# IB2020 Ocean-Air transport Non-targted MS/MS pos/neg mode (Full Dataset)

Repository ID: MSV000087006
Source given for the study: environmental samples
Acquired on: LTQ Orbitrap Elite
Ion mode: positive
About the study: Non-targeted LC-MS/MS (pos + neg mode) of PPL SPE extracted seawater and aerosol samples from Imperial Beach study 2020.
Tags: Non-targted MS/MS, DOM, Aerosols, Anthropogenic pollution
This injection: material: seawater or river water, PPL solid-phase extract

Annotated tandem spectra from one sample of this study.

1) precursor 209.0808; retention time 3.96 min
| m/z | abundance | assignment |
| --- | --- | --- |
| 209.0799 | 999 | C11H13O4+ (precursor) |
| 149.0591 | 341 | C9H9O2+ (C2H4O2 lost) |
| 167.0696 | 253 | C9H11O3+ (C2H2O lost) |
| 163.0747 | 96 | C10H11O2+ (CH2O2 lost) |
| 181.0856 | 63 | C10H13O3+ (CO lost) |
| 191.0695 | 37 | C11H11O3+ (H2O lost) |
| 149.0952 | 23 |  |
| 191.1055 | 20 |  |
| 107.0485 | 20 | C7H7O+ |
| 121.0641 | 18 | C8H9O+ (C3H4O3 lost) |
| 163.1109 | 16 |  |
| 181.1004 | 14 |  |
Best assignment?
Ion formula C11H13O4+; adduct and structure open. Estimated probability 1.00.

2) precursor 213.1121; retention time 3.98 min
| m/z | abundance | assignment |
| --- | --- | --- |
| 177.0905 | 999 | C11H13O2+ (2 H2O lost) |
| 195.1011 | 370 | C11H15O3+ (H2O lost) |
| 213.1090 | 357 | C11H17O4+ (precursor) |
| 149.0956 | 222 | C10H13O+ (CH2O2 + H2O lost) |
| 185.0950 | 128 |  |
| 167.1062 | 108 | C10H15O2+ (CH2O2 lost) |
| 159.0798 | 78 | C11H11O+ (3 H2O lost) |
| 131.0851 | 65 | C10H11+ (CH6O4 lost) |
| 157.1004 | 57 |  |
| 107.0865 | 55 |  |
| 185.1317 | 41 |  |
Best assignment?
Ion C11H17O4+, likely [M+H]+ of C11H16O4; structure open. Estimated probability 0.84.

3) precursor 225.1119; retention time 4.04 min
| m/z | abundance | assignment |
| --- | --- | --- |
| 179.1060 | 999 | C11H15O2+ (CH2O2 lost) |
| 207.1007 | 852 | C12H15O3+ (H2O lost) |
| 189.0903 | 460 | C12H13O2+ (2 H2O lost) |
| 225.1086 | 421 | C12H17O4+ (precursor) |
| 151.0747 | 363 | C9H11O2+ (C3H6O2 lost) |
| 161.0955 | 347 | C11H13O+ (CH2O2 + H2O lost) |
| 167.0698 | 336 | C9H11O3+ (C3H6O lost) |
| 219.0799 | 293 |  |
| 197.0949 | 215 |  |
| 205.0644 | 203 |  |
| 111.0435 | 145 | C6H7O2+ |
| 107.0486 | 140 | C7H7O+ |
| 197.1308 | 116 |  |
| 165.0907 | 99 | C10H13O2+ (C2H4O2 lost) |
| 169.0996 | 98 |  |
| 171.0803 | 88 | C12H11O+ (3 H2O lost) |
| 147.0804 | 87 | C10H11O+ (C2H6O3 lost) |
| 183.1160 | 77 |  |
| 151.1107 | 76 | C10H15O+ (C2H2O3 lost) |
| 210.1036 | 73 |  |
| 133.1008 | 72 | C10H13+ (C2H4O4 lost) |
| 193.0862 | 67 |  |
| 177.0703 | 65 |  |
| 165.0548 | 62 | C9H9O3+ (C3H8O lost) |
| 123.0805 | 60 | C8H11O+ |
| 197.0602 | 55 |  |
| 119.0855 | 51 | C9H11+ |
| 183.0805 | 48 |  |
| 197.1174 | 48 |  |
| 179.0843 | 47 |  |
| 179.0704 | 45 | C10H11O3+ (C2H6O lost) |
| 181.1013 | 43 |  |
| 213.0692 | 42 |  |
Best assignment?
Ion formula C12H17O4+; adduct and structure open. Estimated probability 1.00.

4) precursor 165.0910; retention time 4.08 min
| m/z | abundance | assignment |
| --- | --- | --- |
| 165.0894 | 999 | C10H13O2+ (precursor) |
| 137.0956 | 877 | C9H13O+ (CO lost) |
| 155.1061 | 113 |  |
| 119.0850 | 79 |  |
| 147.0800 | 60 | C10H11O+ (H2O lost) |
| 109.1006 | 50 | C8H13+ (C2O2 lost) |
| 123.0800 | 43 | C8H11O+ (C2H2O lost) |
Which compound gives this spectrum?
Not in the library, but it fragments like Safranal (CC1=C(C=O)C(C)(C)CC=C1) offset by +13.9793 = +O -H2. (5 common, 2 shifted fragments) Ion C10H13O2+, neutral C10H12O2. Reads as CH2 oxidized to a carbonyl. The link is tentative.

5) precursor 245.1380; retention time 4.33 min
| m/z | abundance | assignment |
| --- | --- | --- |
| 189.1114 | 999 | C9H17O4+ (C3H4O lost) |
| 245.1371 | 966 | C12H21O5+ (precursor) |
| 125.0955 | 833 | C8H13O+ |
| 97.1006 | 358 | C7H13+ |
| 171.1010 | 265 | C9H15O3+ (C3H6O2 lost) |
| 107.0849 | 106 | C8H11+ |
| 143.1060 | 99 |  |
| 153.0905 | 94 | C9H13O2+ (C3H8O3 lost) |
| 135.0798 | 72 | C9H11O+ |
| 83.0849 | 68 | C6H11+ |
Which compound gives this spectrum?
Level 3: related to the [M+H]+ ion of Diethyl 2-methyl-3-oxosuccinate, CCOC(=O)C(=O)C(C)C(=O)OCC, with +C3H6 (+42.0470 Da). 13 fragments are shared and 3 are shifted. That gives C12H20O5 ([M+H]+). The link is tentative.

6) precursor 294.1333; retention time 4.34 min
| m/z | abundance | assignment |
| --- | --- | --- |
| 294.1328 | 999 | C15H20NO5+ (precursor) |
| 276.1223 | 391 | C15H18NO4+ (H2O lost) |
| 248.1278 | 129 | C14H18NO3+ (CH2O2 lost) |
| 258.1120 | 98 | C15H16NO3+ (2 H2O lost) |
| 234.1112 | 95 | C13H16NO3+ (C2H4O2 lost) |
| 276.0883 | 70 |  |
| 262.1059 | 47 | C14H16NO4+ (CH4O lost) |
| 230.1165 | 42 | C14H16NO2+ (CH2O2 + H2O lost) |
| 248.0915 | 39 | C13H14NO4+ (C2H6O lost) |
| 276.1583 | 39 |  |
| 197.1168 | 31 | C11H17O3+ (C4H3NO2 lost) |
| 192.1017 | 28 | C11H14NO2+ |
| 150.0909 | 28 | C9H12NO+ |
| 204.1379 | 27 | C13H18NO+ (C2H2O4 lost) |
| 216.1013 | 27 | C13H14NO2+ (C2H6O3 lost) |
| 262.0717 | 23 |  |
| 138.0909 | 23 | C8H12NO+ |
| 220.0965 | 22 | C12H14NO3+ (C3H6O2 lost) |
| 204.0461 | 21 |  |
| 220.1339 | 21 |  |
| 136.0747 | 20 | C8H10NO+ |
| 276.2316 | 20 |  |
| 202.0857 | 20 | C12H12NO2+ (C3H8O3 lost) |
| 234.0776 | 20 |  |
| 262.1444 | 19 |  |
| 258.1485 | 17 |  |
Identity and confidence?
Ion C15H20NO5+, likely [M+H]+ of C15H19NO5; structure open. Estimated probability 0.87.

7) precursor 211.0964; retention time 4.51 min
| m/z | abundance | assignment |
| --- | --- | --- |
| 193.0853 | 999 | C11H13O3+ (H2O lost) |
| 211.0961 | 616 | C11H15O4+ (precursor) |
| 165.0905 | 366 | C10H13O2+ (CH2O2 lost) |
| 151.0748 | 259 | C9H11O2+ (C2H4O2 lost) |
| 147.0799 | 83 | C10H11O+ (CH2O2 + H2O lost) |
| 175.0748 | 53 | C11H11O2+ (2 H2O lost) |
| 169.0856 | 48 | C9H13O3+ (C2H2O lost) |
Annotation?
Ion C11H15O4+, likely [M+H]+ of C11H14O4; structure open. Estimated probability 0.98.
Structure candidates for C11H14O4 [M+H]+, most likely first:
- Methylxanthoxylin, COc1cc(OC)c(C(C)=O)c(O)c1C (0.15)
- Bancroftinone, COc1cc(O)c(C(C)=O)c(OC)c1C (0.11)
- Dehydromadisone, CCc1c(O)cc(OC)c(C(C)=O)c1O (0.05)
- other (0.69)

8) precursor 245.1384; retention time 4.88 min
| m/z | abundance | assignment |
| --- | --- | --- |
| 245.1365 | 999 | C12H21O5+ (precursor) |
| 175.0960 | 879 | C8H15O4+ (C4H6O lost) |
| 157.0854 | 878 | C8H13O3+ (C4H8O2 lost) |
| 189.1116 | 863 | C9H17O4+ (C3H4O lost) |
| 111.0799 | 780 | C7H11O+ |
| 83.0851 | 509 | C6H11+ |
| 139.0749 | 412 | C8H11O2+ |
| 129.0905 | 231 | C7H13O2+ |
| 143.1062 | 205 | C8H15O2+ |
| 228.1013 | 104 |  |
| 171.1013 | 68 | C9H15O3+ (C3H6O2 lost) |
| 199.1113 | 66 |  |
| 217.1203 | 57 |  |
| 125.0957 | 55 | C8H13O+ |
| 121.0641 | 55 | C8H9O+ |
| 95.0851 | 47 | C7H11+ |
| 185.0958 | 41 |  |
| 143.0699 | 40 | C7H11O3+ |
| 93.0694 | 40 | C7H9+ |
| 69.0694 | 39 | C5H9+ |
| 227.1051 | 39 |  |
| 203.1054 | 38 |  |
| 199.1472 | 37 |  |
Best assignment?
Ion formula C12H21O5+; adduct and structure open. Estimated probability 0.97.
